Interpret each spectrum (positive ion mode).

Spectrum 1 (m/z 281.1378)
55.0548 5 C4H7+
57.0341 21 C3H5O+
61.0290 19 C2H5O2+
69.0341 61 C4H5O+
73.0472 4
81.0338 8 C5H5O+
83.0495 18 C5H7O+
85.0289 21 C4H5O2+
87.0443 4 C4H7O2+
91.0393 12 C3H7O3+
91.0582 8
99.0441 5 C5H7O2+
107.0858 81 C8H11+
111.0443 10 C6H7O2+
119.0858 9 C9H11+
129.0545 10 C6H9O3+
135.0804 100 C9H11O+
266.9989 16
Assignment: Composition C15H21O5+; not identified further. Confidence 1.00. It comes off at 295 s.
Possible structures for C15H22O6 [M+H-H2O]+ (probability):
- Cc1ccc(C2OC(CO)C(O)C(C(O)CO)O2)cc1C, p=0.27
- Cc1ccc(C2OCC(O)C(C(O)C(O)CO)O2)cc1C, p=0.09
- Cc1ccc(C2OCC(O)C(C(O)C(O)CO)O2)c(C)c1, p=0.07
- other, p=0.57

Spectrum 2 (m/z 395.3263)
56.0500 2 C3H6N+
72.0813 2 C4H10N+
74.0605 2 C3H8NO+
83.0495 2 C5H7O+
98.0602 20 C5H8NO+
136.1118 5 C9H14N+
138.1274 2 C9H16N+
140.1072 2 C8H14NO+
154.1227 2 C9H16NO+
164.1068 30 C10H14NO+
180.1381 2 C11H18NO+
195.1491 38 C11H19N2O+
196.2057 32 C13H26N+
250.1796 2 C15H24NO2+
306.2425 3 C19H32NO2+
321.2536 4 C19H33N2O2+
377.3152 8
395.3260 100 C23H43N2O3+ (precursor)
Assignment: Composition C23H43N2O3+; not identified further. Confidence 0.98. It comes off at 265 s.
Possible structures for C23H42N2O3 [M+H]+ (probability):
- CN1C(=O)C2(CC(C)(C)N(O)C(C)(C)C2)OC12CCCCCCCCCCC2 (in silico), p=0.12
- other, p=0.88

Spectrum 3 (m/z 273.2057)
55.0550 4
57.0341 100 C3H5O+
57.0705 9 C4H9+
61.0290 22 C2H5O2+
62.0604 4
69.0706 5 C5H9+
71.0863 3
74.0969 9
83.0858 9 C6H11+
97.1016 4 C7H13+
117.0547 86 C5H9O3+
223.1574 5
223.1776 5
Assignment: Likely formula C15H28O4 ([M+H]+, ion C15H29O4+). Confidence 0.94. It comes off at 269 s.
Possible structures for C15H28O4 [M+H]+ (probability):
- (2-nonyl-1,3-dioxolan-4-yl)methyl acetate, CCCCCCCCCC1OCC(COC(C)=O)O1, p=0.43
- other, p=0.57

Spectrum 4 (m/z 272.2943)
57.0705 29 C4H9+
62.0606 43 C2H8NO+
68.0719 1
71.0860 20 C5H11+
85.1017 10 C6H13+
223.1671 2
230.9971 1
249.0078 1
254.2829 1
272.2943 100 C17H38NO+ (precursor)
Assignment: Likely formula C17H37NO ([M+H]+, ion C17H38NO+). Confidence 0.99. It comes off at 272 s.
Possible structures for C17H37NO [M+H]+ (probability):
- CCCCCCCCCCCCCC(C)NCCO (in silico), p=0.12
- 2-pentadecoxyethanamine, CCCCCCCCCCCCCCCOCCN, p=0.10
- other, p=0.78

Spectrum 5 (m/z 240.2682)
55.0548 54 C4H7+
57.0705 24 C4H9+
69.0704 96 C5H9+
71.0860 13 C5H11+
83.0860 69 C6H11+
85.1015 7 C6H13+
97.1015 38 C7H13+
111.1168 8 C8H15+
240.2682 100 C16H34N+ (precursor)
Assignment: Composition C16H34N+; not identified further. Confidence 1.00. It comes off at 279 s.

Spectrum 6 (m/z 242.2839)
57.0705 100 C4H9+
71.0861 70 C5H11+
85.1016 40 C6H13+
219.7950 2
242.2839 90 C16H36N+ (precursor)
Assignment: Composition C16H36N+; not identified further. Class: Organonitrogen compounds. Confidence 1.00. It comes off at 302 s.

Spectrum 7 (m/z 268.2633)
57.0703 7 C4H9+
58.0656 3 C3H8N+
67.0194 2
70.0655 4 C4H8N+
71.0859 3 C5H11+
86.0605 13 C4H8NO+
100.0758 30 C5H10NO+
126.8352 2
223.1537 4
268.2632 100 C17H34NO+ (precursor)
Assignment: Composition C17H34NO+; not identified further. Confidence 1.00. It comes off at 253 s.

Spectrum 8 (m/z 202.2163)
53.0609 5
57.0705 100 C4H9+
71.0860 66 C5H11+
85.1016 26 C6H13+
85.1206 5
109.9413 5
202.2165 67 C12H28NO+ (precursor)
Assignment: Composition C12H28NO+; not identified further. Confidence 1.00. It comes off at 287 s.

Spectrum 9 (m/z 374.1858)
72.0498 2
105.0701 89 C8H9+
132.0811 2
159.0914 15 C10H11N2+
186.0914 12 C12H12NO+
188.1068 100 C12H14NO+
223.8470 5
242.0594 2
303.1775 2
374.1845 3 C23H24N3O2+ (precursor)
Assignment: Likely formula C23H23N3O2 ([M+H]+, ion C23H24N3O2+). Confidence 0.85. It comes off at 271 s.

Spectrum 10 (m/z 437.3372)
56.0498 7 C3H6N+
74.0604 6 C3H8NO+
98.0604 12 C5H8NO+
124.1236 5
132.0838 6
136.1121 16 C9H14N+
164.1071 39 C10H14NO+
182.1177 21 C10H16NO2+
207.1480 13
214.8002 7
237.1598 62 C13H21N2O2+
238.2169 16 C15H28NO+
303.3143 7
351.3358 6
437.3372 100 C25H45N2O4+ (precursor)
Assignment: Composition C25H45N2O4+; not identified further. Confidence 0.98. It comes off at 257 s.

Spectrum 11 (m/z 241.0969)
157.0760 11 C10H9N2+
161.0930 3
167.0598 4
178.9499 5
180.0822 3
185.0708 79 C11H9N2O+
195.0916 100 C13H11N2+
195.1120 4
213.0648 5
213.1027 3
223.0883 4
223.1534 5
241.0965 16 C14H13N2O2+ (precursor)
Assignment: Likely formula C14H12N2O2 ([M+H]+, ion C14H13N2O2+). Confidence 0.88. It comes off at 255 s.
Possible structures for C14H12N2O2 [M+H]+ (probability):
- CCOC(=O)c1cc2c(cn1)[nH]c1ccccc12, p=0.20
- CC(O)C(=O)c1nccc2c1[nH]c1ccccc12 (in silico), p=0.10
- other, p=0.70

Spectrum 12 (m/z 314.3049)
56.9069 3
57.0706 20 C4H9+
58.0656 7 C3H8N+
71.0859 12 C5H11+
80.0724 3
85.1016 5 C6H13+
86.0604 57 C4H8NO+
88.0216 3
100.0759 19 C5H10NO+
104.0707 10 C4H10NO2+
106.8848 3
109.8587 3
118.0856 3
223.1698 6
243.8606 3
296.2944 100 C19H38NO+
314.3053 36 C19H40NO2+ (precursor)
Assignment: Likely formula C19H39NO2 ([M+H]+, ion C19H40NO2+). Confidence 0.82. It comes off at 275 s.

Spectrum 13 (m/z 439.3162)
56.0501 47 C3H6N+
56.0528 8
93.0031 6
98.0603 10 C5H8NO+
136.1115 9 C9H14N+
138.0908 19 C8H12NO+
154.1222 9 C9H16NO+
155.0805 7
164.1075 12 C10H14NO+
182.1173 100 C10H16NO2+
191.0783 5
193.1329 16 C11H17N2O+
194.1906 9 C13H24N+
211.1432 26
223.1745 13
303.3382 6
380.0644 6
439.3159 41 C24H43N2O5+ (precursor)
Assignment: Composition C24H43N2O5+; not identified further. Confidence 0.93. It comes off at 267 s.

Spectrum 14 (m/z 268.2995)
55.0549 49 C4H7+
57.0704 33 C4H9+
69.0704 84 C5H9+
71.0860 13 C5H11+
83.0860 66 C6H11+
85.1007 6 C6H13+
91.8703 5
97.1016 44 C7H13+
111.1169 9 C8H15+
148.9029 5
189.1868 5
223.1664 7
237.3014 6
268.2987 100 C18H38N+ (precursor)
Assignment: Composition C18H38N+; not identified further. Confidence 1.00. It comes off at 305 s.

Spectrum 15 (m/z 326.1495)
69.0704 4
185.0707 57 C11H9N2O+
212.0816 12 C12H10N3O+
213.0656 40 C12H9N2O2+
224.0809 3
262.1332 5 C17H16N3+
280.1440 100 C17H18N3O+
326.1496 16 C18H20N3O3+ (precursor)
Assignment: Likely formula C18H19N3O3 ([M+H]+, ion C18H20N3O3+). Confidence 1.00. It comes off at 305 s.
Possible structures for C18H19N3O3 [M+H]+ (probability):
- CCC(C)C(NC(=O)c1cc2c(cn1)[nH]c1ccccc12)C(=O)O, p=0.05
- CC(C)CC(NC(=O)c1nccc2c1[nH]c1ccccc12)C(=O)O (in silico), p=0.04
- CC(C)CC(NC(=O)c1cc2c(cn1)[nH]c1ccccc12)C(=O)O, p=0.03
- other, p=0.88

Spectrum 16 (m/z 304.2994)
55.9820 5
58.0657 54 C3H8N+
91.0546 92 C7H7+
212.2369 47 C14H30N+
223.1491 6
223.1704 11
304.2996 100 C21H38N+ (precursor)
Assignment: Benzododecinium, CCCCCCCCCCCC[N+](C)(C)Cc1ccccc1 or a close isomer (C21H38N, [M]+). Class: Benzene and substituted derivatives. Confidence 0.96. It comes off at 282 s.
Possible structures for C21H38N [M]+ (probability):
- Benzododecinium, CCCCCCCCCCCC[N+](C)(C)Cc1ccccc1, p=0.96
- other, p=0.04

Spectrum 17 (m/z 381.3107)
56.0501 4 C3H6N+
72.0813 4 C4H10N+
74.0606 3 C3H8NO+
83.0496 6 C5H7O+
98.0604 33 C5H8NO+
107.0858 2
126.0550 4 C6H8NO2+
136.1120 8 C9H14N+
144.0654 3 C6H10NO3+
154.1226 5 C9H16NO+
164.1070 20 C10H14NO+
181.1334 27 C10H17N2O+
182.1178 6 C10H16NO2+
182.1902 66 C12H24N+
200.1280 13 C10H18NO3+
317.2950 2
363.3001 9 C22H39N2O2+
381.3106 100 C22H41N2O3+ (precursor)
Assignment: Likely formula C22H40N2O3 ([M+H]+, ion C22H41N2O3+). Confidence 0.87. It comes off at 255 s.
Possible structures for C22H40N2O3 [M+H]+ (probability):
- CC1(C)CC2(CC(C)(C)N1O)OC1(CCCCCCCCCCC1)NC2=O, p=0.29
- CC1(C)CC2(CC(C)(CO)N1)OC1(CCCCCCCCCCC1)NC2=O (in silico), p=0.04
- other, p=0.67

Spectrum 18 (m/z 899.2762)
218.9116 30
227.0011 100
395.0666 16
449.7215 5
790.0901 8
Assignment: Unknown. It comes off at 258 s.

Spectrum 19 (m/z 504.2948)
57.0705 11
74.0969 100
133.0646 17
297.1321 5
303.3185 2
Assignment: No annotation. It comes off at 276 s.

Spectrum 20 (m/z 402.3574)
74.0967 6 C4H12N+
207.2160 5
223.1807 12
283.2626 100 C18H35O2+
402.3569 11 C23H48NO4+ (precursor)
Assignment: Composition C23H48NO4+; not identified further. Confidence 0.93. It comes off at 304 s.

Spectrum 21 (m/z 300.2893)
57.0704 14 C4H9+
58.0658 35 C3H8N+
71.0860 9 C5H11+
85.1013 4 C6H13+
104.0708 35 C4H10NO2+
223.1764 3
240.2683 3 C16H34N+
282.2783 2
300.2892 100 C18H38NO2+ (precursor)
Assignment: Composition C18H38NO2+; not identified further. Confidence 1.00. It comes off at 298 s.
Possible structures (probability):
- laurcetium, CCCCCCCCCCCC[N+](C)(C)CC(=O)OCC as [M]+, p=0.06
- carboxymethyl-dimethyl-tetradecylazanium, CCCCCCCCCCCCCC[N+](C)(C)CC(=O)O as [M+H]+, p=0.04
- other, p=0.90

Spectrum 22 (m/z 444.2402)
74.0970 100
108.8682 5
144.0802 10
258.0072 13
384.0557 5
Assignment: Unknown. It comes off at 298 s.

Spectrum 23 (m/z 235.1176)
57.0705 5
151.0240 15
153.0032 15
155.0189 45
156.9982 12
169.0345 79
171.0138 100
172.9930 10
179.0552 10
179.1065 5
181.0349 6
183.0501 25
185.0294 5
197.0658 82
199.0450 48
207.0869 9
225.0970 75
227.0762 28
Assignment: No confident match or formula. It comes off at 278 s.

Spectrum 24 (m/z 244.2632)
57.0705 100 C4H9+
69.0704 6 C5H9+
71.0860 68 C5H11+
71.9260 4
85.1014 43 C6H13+
125.1572 4
168.1983 4
223.1666 10
244.2630 73 C15H34NO+ (precursor)
Assignment: Composition C15H34NO+; not identified further. Confidence 1.00. It comes off at 293 s.

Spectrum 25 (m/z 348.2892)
57.0705 10 C4H9+
71.0859 5 C5H11+
107.0490 6 C7H7O+
134.0598 48 C8H8NO+
135.0438 5 C8H7O2+
148.0755 100 C9H10NO+
223.1690 3
226.2527 4 C15H32N+
330.2330 2
330.2783 73 C22H36NO+
348.2887 55 C22H38NO2+ (precursor)
Assignment: Composition C22H38NO2+; not identified further. Class: Organooxygen compounds. Confidence 1.00. It comes off at 291 s.

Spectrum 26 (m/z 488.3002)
57.0705 11 C4H9+
69.0339 3
74.0969 100 C4H12N+
107.0856 4
119.0856 56 C9H11+
135.0804 14 C9H11O+
219.1747 5 C15H23O+
Assignment: Precursor ion composition C28H42NO6+; no structure assigned. It comes off at 301 s.

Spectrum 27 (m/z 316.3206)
57.0705 26 C4H9+
70.0657 9
71.0861 19 C5H11+
85.1016 11 C6H13+
88.0761 26
106.0865 55
316.3205 100 C19H42NO2+ (precursor)
Assignment: Composition C19H42NO2+; not identified further. Confidence 1.00. It comes off at 262 s.

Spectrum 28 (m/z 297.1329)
69.0341 2
73.0472 4
83.0496 2
91.0576 5
107.0855 3
111.0442 2
133.0647 100 C9H9O+
151.0751 2
225.0424 2
266.9980 6
281.0510 3
283.0306 18
Assignment: Likely formula C15H20O6 ([M+H]+, ion C15H21O6+). Class: Benzene and substituted derivatives. Confidence 0.94. It comes off at 281 s.

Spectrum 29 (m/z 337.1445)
130.0651 20 C9H8N+
169.0759 100 C11H9N2+
181.0759 17 C12H9N2+
195.0916 3
207.0789 5
208.0868 21 C13H10N3+
220.0867 20 C14H10N3+
221.0948 3
308.1181 3
310.1333 5 C21H16N3+
320.1178 6 C22H14N3+
337.1441 32 C22H17N4+ (precursor)
Assignment: Composition C22H17N4+; not identified further. Class: Harmala alkaloids. Confidence 1.00. It comes off at 257 s.

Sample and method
Species: Pseudomonas donghuensis
Mass spectrometer: Q Exactive HF
Genotype: wild type
Strain: SVBP6
Dataset: Pseudomonas donghuensis - fungistatic metabolite - Kinetic profile
Tags: Natural compounds, rhizobacteria, Membrane protein
Repository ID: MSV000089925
